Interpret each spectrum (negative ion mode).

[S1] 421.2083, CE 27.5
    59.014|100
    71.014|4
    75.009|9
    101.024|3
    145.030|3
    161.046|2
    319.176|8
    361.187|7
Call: Composition C19H33O10-; not identified further. Estimated probability 0.99.
Peak formulas, by exact mass: 59.014 = C2H3O2-; 75.009 = C2H3O3-

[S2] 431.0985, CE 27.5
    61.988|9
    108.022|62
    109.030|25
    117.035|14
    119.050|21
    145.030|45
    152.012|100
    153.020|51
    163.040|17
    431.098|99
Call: Ion C21H19O10-, likely [M-H]- of C21H20O10; structure open. Estimated probability 0.99.
Peak formulas, by exact mass: 108.022 = C6H4O2-•; 109.030 = C6H5O2-; 117.035 = C8H5O-; 119.050 = C8H7O-; 145.030 = C9H5O2-; 152.012 = C7H4O4-•; 153.020 = C7H5O4-; 163.040 = C9H7O3-; 431.098 = precursor

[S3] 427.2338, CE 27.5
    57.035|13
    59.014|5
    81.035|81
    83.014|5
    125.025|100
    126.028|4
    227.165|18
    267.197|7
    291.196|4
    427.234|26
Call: Ion C22H35O8-, likely [M-H]- of C22H36O8; structure open. Class: Fatty Acyls. Estimated probability 0.98.
Possible structures for C22H36O8 [M-H]- (probability): O=C(CCCCCCCCCCCC(O)Cc1cc(O)cc(=O)o1)OCC(O)CO (in silico): 0.12; other: 0.88
Peak formulas, by exact mass: 57.035 = C3H5O-; 59.014 = C2H3O2-; 81.035 = C5H5O-; 83.014 = C4H3O2-; 125.025 = C6H5O3-; 227.165 = C13H23O3-; 267.197 = C16H27O3-; 427.234 = precursor

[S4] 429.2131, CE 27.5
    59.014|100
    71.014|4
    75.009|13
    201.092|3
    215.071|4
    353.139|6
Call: Composition C21H33O9-; not identified further. Estimated probability 0.92.
Peak formulas, by exact mass: 59.014 = C2H3O2-; 71.014 = C3H3O2-; 75.009 = C2H3O3-

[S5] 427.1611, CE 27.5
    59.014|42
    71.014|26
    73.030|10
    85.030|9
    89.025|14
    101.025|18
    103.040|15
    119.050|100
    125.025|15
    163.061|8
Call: [M-H]- of Glucopyranoside, 4-ethenylphenyl 6-O-(6-deoxy-alpha-L-mannopyranosyl)- (C20H28O10); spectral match. C=Cc1ccc(OC2OC(COC3OC(C)C(O)C(O)C3O)C(O)C(O)C2O)cc1 No standard was run, so an isomer is possible. Class: Organic oxygen compounds > Organooxygen compounds.
Peak formulas, by exact mass: 59.014 = C2H3O2-; 71.014 = C3H3O2-; 73.030 = C3H5O2-; 85.030 = C4H5O2-; 89.025 = C3H5O3-; 101.025 = C4H5O3-; 103.040 = C4H7O3-; 119.050 = C8H7O-; 125.025 = C6H5O3-

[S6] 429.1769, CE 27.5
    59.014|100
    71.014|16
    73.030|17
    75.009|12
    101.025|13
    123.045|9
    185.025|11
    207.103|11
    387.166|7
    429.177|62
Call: Ion C20H29O10-, likely [M-H]- of C20H30O10; structure open. Class: Fatty Acyls. Estimated probability 0.94.
Possible structures for C20H30O10 [M-H]- (probability): CC(=O)OCC1OC(OCCC=CCC2C(=O)CCC2CC(=O)O)C(O)C(O)C1O (in silico): 0.15; other: 0.85
Peak formulas, by exact mass: 59.014 = C2H3O2-; 71.014 = C3H3O2-; 73.030 = C3H5O2-; 75.009 = C2H3O3-; 101.025 = C4H5O3-; 123.045 = C7H7O2-; 207.103 = C12H15O3-; 429.177 = precursor

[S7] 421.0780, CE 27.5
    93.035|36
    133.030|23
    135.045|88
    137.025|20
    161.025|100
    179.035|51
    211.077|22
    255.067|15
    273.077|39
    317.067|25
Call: Ion C19H17O11-, likely [M-H]- of C19H18O11; structure open. Estimated probability 0.98.
Peak formulas, by exact mass: 93.035 = C6H5O-; 133.030 = C8H5O2-; 135.045 = C8H7O2-; 137.025 = C7H5O3-; 161.025 = C9H5O3-; 179.035 = C9H7O4-; 211.077 = C14H11O2-; 255.067 = C15H11O4-; 273.077 = C15H13O5-; 317.067 = C16H13O7-

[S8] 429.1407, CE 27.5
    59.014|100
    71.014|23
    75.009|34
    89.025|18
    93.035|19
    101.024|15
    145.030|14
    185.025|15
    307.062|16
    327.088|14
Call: Ion C19H25O11-, likely [M-H]- of C19H26O11; structure open. Estimated probability 0.83.
Peak formulas, by exact mass: 59.014 = C2H3O2-; 71.014 = C3H3O2-; 75.009 = C2H3O3-; 89.025 = C3H5O3-; 93.035 = C6H5O-; 101.024 = C4H5O3-; 145.030 = C9H5O2-; 327.088 = C18H15O6-

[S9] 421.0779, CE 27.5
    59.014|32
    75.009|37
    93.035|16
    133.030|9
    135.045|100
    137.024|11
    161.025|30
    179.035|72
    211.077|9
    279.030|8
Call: Ion C19H17O11-, likely [M-H]- of C19H18O11; structure open. Estimated probability 0.97.
Peak formulas, by exact mass: 59.014 = C2H3O2-; 75.009 = C2H3O3-; 93.035 = C6H5O-; 133.030 = C8H5O2-; 135.045 = C8H7O2-; 137.024 = C7H5O3-; 161.025 = C9H5O3-; 179.035 = C9H7O4-; 211.077 = C14H11O2-

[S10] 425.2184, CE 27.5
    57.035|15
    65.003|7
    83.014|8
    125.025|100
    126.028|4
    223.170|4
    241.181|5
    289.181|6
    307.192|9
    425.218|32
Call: Ion C22H33O8-, likely [M-H]- of C22H34O8; structure open. Class: Fatty Acyls. Estimated probability 0.99.
Peak formulas, by exact mass: 57.035 = C3H5O-; 65.003 = C4HO-; 83.014 = C4H3O2-; 125.025 = C6H5O3-; 241.181 = C14H25O3-; 289.181 = C18H25O3-; 307.192 = C18H27O4-; 425.218 = precursor

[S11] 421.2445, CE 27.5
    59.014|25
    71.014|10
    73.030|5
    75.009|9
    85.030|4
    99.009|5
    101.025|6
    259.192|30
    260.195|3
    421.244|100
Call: Ion C20H37O9-, likely [M-H]- of C20H38O9; structure open. Estimated probability 0.98.
Peak formulas, by exact mass: 59.014 = C2H3O2-; 71.014 = C3H3O2-; 73.030 = C3H5O2-; 75.009 = C2H3O3-; 85.030 = C4H5O2-; 99.009 = C4H3O3-; 101.025 = C4H5O3-; 259.192 = C14H27O4-; 421.244 = precursor

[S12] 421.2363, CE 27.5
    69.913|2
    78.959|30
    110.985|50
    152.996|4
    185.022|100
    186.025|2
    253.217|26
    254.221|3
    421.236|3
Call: Ion C20H38O7P-, likely [M-H]- of C20H39O7P; structure open. Class: Glycerophospholipids. Estimated probability 0.93.
Possible structures for C20H39O7P [M-H]- (probability): CCCCCCC=CCCCCCCCC(=O)OCC(O)COP(=O)(O)OC (in silico): 0.17; other: 0.83
Peak formulas, by exact mass: 78.959 = O3P-; 110.985 = CH4O4P-; 185.022 = C4H10O6P-; 253.217 = C16H29O2-; 421.236 = precursor

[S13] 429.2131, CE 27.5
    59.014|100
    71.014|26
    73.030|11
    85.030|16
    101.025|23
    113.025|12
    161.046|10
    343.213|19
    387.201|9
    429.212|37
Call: Ion C21H33O9-, likely [M-H]- of C21H34O9; structure open. Class: Prenol lipids. Estimated probability 0.95.
Peak formulas, by exact mass: 59.014 = C2H3O2-; 71.014 = C3H3O2-; 73.030 = C3H5O2-; 85.030 = C4H5O2-; 101.025 = C4H5O3-; 113.025 = C5H5O3-; 161.046 = C6H9O5-; 429.212 = precursor

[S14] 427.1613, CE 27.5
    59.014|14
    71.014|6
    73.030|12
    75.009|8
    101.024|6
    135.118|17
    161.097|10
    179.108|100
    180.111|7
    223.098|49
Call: Ion C20H27O10-, likely [M-H]- of C20H28O10; structure open. Estimated probability 0.96.
Peak formulas, by exact mass: 59.014 = C2H3O2-; 71.014 = C3H3O2-; 73.030 = C3H5O2-; 75.009 = C2H3O3-; 101.024 = C4H5O3-; 135.118 = C10H15-; 161.097 = C11H13O-; 179.108 = C11H15O2-; 223.098 = C12H15O4-

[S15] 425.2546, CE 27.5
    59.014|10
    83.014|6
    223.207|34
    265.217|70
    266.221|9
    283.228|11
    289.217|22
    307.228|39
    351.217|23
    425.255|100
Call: Composition C23H37O7-; not identified further. Estimated probability 0.98.
Peak formulas, by exact mass: 59.014 = C2H3O2-; 83.014 = C4H3O2-; 223.207 = C15H27O-; 265.217 = C17H29O2-; 283.228 = C17H31O3-; 289.217 = C19H29O2-; 307.228 = C19H31O3-; 425.255 = precursor

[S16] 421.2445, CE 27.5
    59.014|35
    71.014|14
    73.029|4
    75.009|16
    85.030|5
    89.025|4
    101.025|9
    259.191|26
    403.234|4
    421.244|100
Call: Ion C20H37O9-, likely [M-H]- of C20H38O9; structure open. Estimated probability 0.98.
Peak formulas, by exact mass: 59.014 = C2H3O2-; 71.014 = C3H3O2-; 73.029 = C3H5O2-; 75.009 = C2H3O3-; 85.030 = C4H5O2-; 89.025 = C3H5O3-; 101.025 = C4H5O3-; 259.191 = C14H27O4-; 421.244 = precursor

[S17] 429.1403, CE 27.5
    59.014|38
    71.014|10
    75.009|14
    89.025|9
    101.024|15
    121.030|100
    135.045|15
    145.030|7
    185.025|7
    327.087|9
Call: Ion C19H25O11-, likely [M-H]- of C19H26O11; structure open. Estimated probability 0.83.
Peak formulas, by exact mass: 59.014 = C2H3O2-; 71.014 = C3H3O2-; 75.009 = C2H3O3-; 89.025 = C3H5O3-; 101.024 = C4H5O3-; 121.030 = C7H5O2-; 135.045 = C8H7O2-; 145.030 = C9H5O2-

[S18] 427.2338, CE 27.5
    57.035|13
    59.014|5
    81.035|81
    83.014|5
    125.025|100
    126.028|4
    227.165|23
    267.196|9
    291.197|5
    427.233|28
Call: Ion C22H35O8-, likely [M-H]- of C22H36O8; structure open. Class: Fatty Acyls. Estimated probability 0.98.
Possible structures for C22H36O8 [M-H]- (probability): O=C(CCCCCCCCCCCC(O)Cc1cc(O)cc(=O)o1)OCC(O)CO (in silico): 0.12; other: 0.88
Peak formulas, by exact mass: 57.035 = C3H5O-; 59.014 = C2H3O2-; 81.035 = C5H5O-; 83.014 = C4H3O2-; 125.025 = C6H5O3-; 227.165 = C13H23O3-; 267.196 = C16H27O3-; 291.197 = C18H27O3-; 427.233 = precursor

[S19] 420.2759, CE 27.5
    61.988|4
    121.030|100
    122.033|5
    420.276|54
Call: Ion formula probably C24H38NO5-. Estimated probability 0.78.
Peak formulas, by exact mass: 121.030 = C7H5O2-; 420.276 = precursor

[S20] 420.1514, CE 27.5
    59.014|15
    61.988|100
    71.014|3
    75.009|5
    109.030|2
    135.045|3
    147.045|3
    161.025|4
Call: Formula only (level 4): ion C17H26NO11-; adduct uncertain.
Peak formulas, by exact mass: 59.014 = C2H3O2-; 75.009 = C2H3O3-

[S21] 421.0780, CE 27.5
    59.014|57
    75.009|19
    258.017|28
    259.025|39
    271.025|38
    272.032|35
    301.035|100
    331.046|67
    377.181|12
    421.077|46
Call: [M-H]- of C19H18O11: Mangiferin, O=c1c2cc(O)c(O)cc2oc2cc(O)c(C3OC(CO)C(O)C(O)C3O)c(O)c12, or an isomer much like it. Class: Benzopyrans. Estimated probability 0.97.
Possible structures for C19H18O11 [M-H]- (probability): Mangiferin, O=c1c2cc(O)c(O)cc2oc2cc(O)c(C3OC(CO)C(O)C(O)C3O)c(O)c12: 0.42; Isomangiferin, O=c1c2cc(O)c(O)cc2oc2c(C3OC(CO)C(O)C(O)C3O)c(O)cc(O)c12: 0.15; other: 0.43
Peak formulas, by exact mass: 59.014 = C2H3O2-; 75.009 = C2H3O3-; 259.025 = C13H7O6-; 301.035 = C15H9O7-; 421.077 = precursor

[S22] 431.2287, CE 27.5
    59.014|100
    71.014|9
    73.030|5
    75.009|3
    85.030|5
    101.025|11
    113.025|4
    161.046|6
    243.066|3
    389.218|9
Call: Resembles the [M+HCOO]- spectrum of 3,5,5-Trimethyl-4-[3-(beta-D-glucopyranosyloxy)butyl]-2-cyclohexene-1-one (CC1=CC(=O)CC(C)(C)C1CCC(C)OC1OC(CO)C(O)C(O)C1O, m/z 417.2130); the precursor differs by +CH2. 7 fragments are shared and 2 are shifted. Ion C21H35O9-, neutral C20H34O7. Most simply one more CH2 (methylated form or homolog), position undetermined. The formula is firmer than the structure.
Peak formulas, by exact mass: 59.014 = C2H3O2-; 71.014 = C3H3O2-; 73.030 = C3H5O2-; 85.030 = C4H5O2-; 101.025 = C4H5O3-; 113.025 = C5H5O3-; 161.046 = C6H9O5-

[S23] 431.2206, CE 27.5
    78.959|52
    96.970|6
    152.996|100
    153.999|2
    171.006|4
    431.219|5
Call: [M-H]- of LPA 18:3, C21H37O7P. Estimated probability 0.97.
Peak formulas, by exact mass: 78.959 = O3P-; 96.970 = H2O4P-; 152.996 = C3H6O5P-; 171.006 = C3H8O6P-; 431.219 = precursor

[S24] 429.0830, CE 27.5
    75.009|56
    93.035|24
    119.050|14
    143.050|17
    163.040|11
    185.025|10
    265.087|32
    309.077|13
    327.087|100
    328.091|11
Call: Ion C21H17O10-, likely [M-H]- of C21H18O10; structure open. Estimated probability 0.96.
Possible structures for C21H18O10 [M-H]- (probability): O=C(O)C(OC(=O)C1C(c2ccc(O)cc2)C(C(=O)O)C1c1ccc(O)cc1)C(=O)O (in silico): 0.15; other: 0.85
Peak formulas, by exact mass: 75.009 = C2H3O3-; 93.035 = C6H5O-; 119.050 = C8H7O-; 143.050 = C10H7O-; 163.040 = C9H7O3-; 265.087 = C17H13O3-; 327.087 = C18H15O6-

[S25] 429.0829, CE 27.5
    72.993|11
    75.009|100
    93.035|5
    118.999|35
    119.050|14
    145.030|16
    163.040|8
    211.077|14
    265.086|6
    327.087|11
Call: Ion C21H17O10-, likely [M-H]- of C21H18O10; structure open. Estimated probability 0.97.
Possible structures for C21H18O10 [M-H]- (probability): O=C(O)C(OC(=O)C1C(c2ccc(O)cc2)C(C(=O)O)C1c1ccc(O)cc1)C(=O)O (in silico): 0.15; other: 0.85
Peak formulas, by exact mass: 72.993 = C2HO3-; 75.009 = C2H3O3-; 93.035 = C6H5O-; 118.999 = C3H3O5-; 119.050 = C8H7O-; 145.030 = C9H5O2-; 163.040 = C9H7O3-; 211.077 = C14H11O2-

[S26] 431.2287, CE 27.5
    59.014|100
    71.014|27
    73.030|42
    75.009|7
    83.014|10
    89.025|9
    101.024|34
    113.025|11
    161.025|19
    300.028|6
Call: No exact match. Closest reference: Geranyl 6-O-alpha-L-arabinofuranosyl-beta-D-glucopyranoside, CC(C)=CCCC(C)=CCOC1OC(COC2OC(CO)C(O)C2O)C(O)C(O)C1O ([M-H]- 447.2236), shifted by -15.9949 (-O). (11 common, 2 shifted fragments) That gives C21H36O9 ([M-H]-). The scaffold is a hypothesis.
Peak formulas, by exact mass: 59.014 = C2H3O2-; 71.014 = C3H3O2-; 73.030 = C3H5O2-; 83.014 = C4H3O2-; 89.025 = C3H5O3-; 101.024 = C4H5O3-; 113.025 = C5H5O3-

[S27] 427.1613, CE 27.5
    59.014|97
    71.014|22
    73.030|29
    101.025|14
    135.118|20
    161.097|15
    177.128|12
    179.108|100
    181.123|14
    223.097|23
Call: Ion C20H27O10-, likely [M-H]- of C20H28O10; structure open. Estimated probability 0.95.
Peak formulas, by exact mass: 59.014 = C2H3O2-; 71.014 = C3H3O2-; 73.030 = C3H5O2-; 101.025 = C4H5O3-; 135.118 = C10H15-; 161.097 = C11H13O-; 177.128 = C12H17O-; 179.108 = C11H15O2-; 181.123 = C11H17O2-; 223.097 = C12H15O4-

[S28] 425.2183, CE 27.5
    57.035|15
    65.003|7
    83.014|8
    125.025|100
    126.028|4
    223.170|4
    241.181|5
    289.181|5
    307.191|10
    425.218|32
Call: Ion C22H33O8-, likely [M-H]- of C22H34O8; structure open. Class: Fatty Acyls. Estimated probability 0.99.
Peak formulas, by exact mass: 57.035 = C3H5O-; 65.003 = C4HO-; 83.014 = C4H3O2-; 125.025 = C6H5O3-; 241.181 = C14H25O3-; 289.181 = C18H25O3-; 307.191 = C18H27O4-; 425.218 = precursor

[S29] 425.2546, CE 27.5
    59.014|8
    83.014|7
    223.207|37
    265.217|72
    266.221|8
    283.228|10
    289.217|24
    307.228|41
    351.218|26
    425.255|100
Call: Composition C23H37O7-; not identified further. Estimated probability 0.98.
Peak formulas, by exact mass: 59.014 = C2H3O2-; 83.014 = C4H3O2-; 223.207 = C15H27O-; 265.217 = C17H29O2-; 283.228 = C17H31O3-; 289.217 = C19H29O2-; 307.228 = C19H31O3-; 425.255 = precursor

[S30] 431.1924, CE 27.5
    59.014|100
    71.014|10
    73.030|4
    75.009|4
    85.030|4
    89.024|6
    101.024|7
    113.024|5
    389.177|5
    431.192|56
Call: Composition C20H31O10-; not identified further. Estimated probability 1.00.
Peak formulas, by exact mass: 59.014 = C2H3O2-; 71.014 = C3H3O2-; 85.030 = C4H5O2-; 89.024 = C3H5O3-; 101.024 = C4H5O3-; 113.024 = C5H5O3-; 431.192 = precursor

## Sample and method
Study organism: Nephrolepis auriculata
Acquired on: Q Exactive
Dataset: Reference metabolome of Nephrolepis auriculata, several tissues, redundant spectra removed
